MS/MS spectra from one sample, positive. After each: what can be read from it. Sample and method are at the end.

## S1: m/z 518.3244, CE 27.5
  60.0817 [6] <C3H10N+>
  86.0971 [29] <C5H12N+>
  125.0001 [20] <C2H6O4P+>
  184.0735 [100] <C5H15NO4P+>
Result: lysophosphatidylcholine; LPC 18:3; C26H48NO7P; [M+H]+.

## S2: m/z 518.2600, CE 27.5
  67.0551 [5] <C5H7+>
  81.0706 [5] <C6H9+>
  91.0549 [5] <C7H7+>
  93.0705 [4] <C7H9+>
  112.0398 [9] <C5H6NO2+>
  119.0495 [7] <C8H7O+>
  128.0345 [7] <C5H6NO3+>
  147.0442 [13] <C9H7O2+>
  148.0476 [10]
  149.0499 [5]
  172.0605 [14] <C7H10NO4+>
  184.0606 [16] <C8H10NO4+>
  200.0556 [8] <C8H10NO5+>
  271.0602 [79] <C15H11O5+>
  338.1604 [4] <C17H24NO6+>
  370.2785 [8]
  371.2807 [13] <C21H39O5+>
  372.2833 [14]
  394.2225 [100] <C21H32NO6+>
  412.2329 [4] <C21H34NO7+>
  482.2379 [8]
  500.2473 [7]
Result: Ion formula probably C24H40NO11+. (p = 0.57).

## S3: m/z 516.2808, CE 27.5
  55.0546 [11] <C4H7+>
  83.0499 [16] <C5H7O+>
  86.0607 [40] <C4H8NO+>
  96.0813 [7] <C6H10N+>
  98.0970 [19] <C6H12N+>
  101.0603 [16] <C5H9O2+>
  111.0445 [28] <C6H7O2+>
  116.1074 [45] <C6H14NO+>
  129.0548 [10] <C6H9O3+>
  142.0864 [15] <C7H12NO2+>
  143.1070 [8] <C8H15O2+>
  155.0706 [5] <C8H11O3+>
  164.1075 [7] <C10H14NO+>
  182.1541 [5] <C11H20NO+>
  190.1224 [6] <C12H16NO+>
  208.1333 [9] <C12H18NO2+>
  214.1805 [9] <C12H24NO2+>
  226.1439 [37] <C12H20NO3+>
  400.1971 [6] <C19H30NO8+>
  418.2074 [100] <C19H32NO9+ loss of C6H10O>
  498.2689 [6]
  516.2813 [40] <C25H42NO10+ (precursor)>
Result: Ion formula probably C25H42NO10+. (p = 0.78).

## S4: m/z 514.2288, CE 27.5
  67.0551 [9] <C5H7+>
  68.0503 [10] <C4H6N+>
  70.0295 [12] <C3H4NO+>
  70.0659 [23] <C4H8N+>
  71.0499 [25] <C4H7O+>
  79.0549 [15] <C6H7+>
  85.0290 [10] <C4H5O2+>
  86.0608 [9] <C4H8NO+>
  91.0548 [16] <C7H7+>
  93.0703 [12] <C7H9+>
  105.0704 [13] <C8H9+>
  114.0553 [24] <C5H8NO2+>
  131.0857 [13] <C10H11+>
  147.1169 [12] <C11H15+>
  163.1116 [9] <C11H15O+>
  200.0557 [11] <C8H10NO5+>
  260.0765 [15] <C10H14NO7+>
  442.1861 [16] <C24H28NO7+ loss of H8O4>
  460.1971 [39] <C24H30NO8+ loss of 3 H2O>
  478.2078 [45] <C24H32NO9+ loss of 2 H2O>
  496.2180 [100] <C24H34NO10+ loss of H2O>
  514.2283 [26] <C24H36NO11+ (precursor)>
Result: Ion formula probably C24H36NO11+. (p = 0.81).

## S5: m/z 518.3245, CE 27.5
  60.0817 [16] <C3H10N+>
  71.0738 [7]
  86.0971 [49] <C5H12N+>
  104.1075 [100] <C5H14NO+>
  125.0001 [26] <C2H6O4P+>
  184.0735 [93] <C5H15NO4P+>
  500.3139 [10] <C26H47NO6P+ loss of H2O>
  518.3247 [36] <C26H49NO7P+ (precursor)>
Result: Level 3: LPC 18:3 | C26H48NO7P | [M+H]+.

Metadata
Organism listed for the study: Broussonetia papyrifera
Mass spectrometer: Q Exactive
Data set: Reference metabolome of Broussonetia papyrifera, several tissues, redundant spectra removed
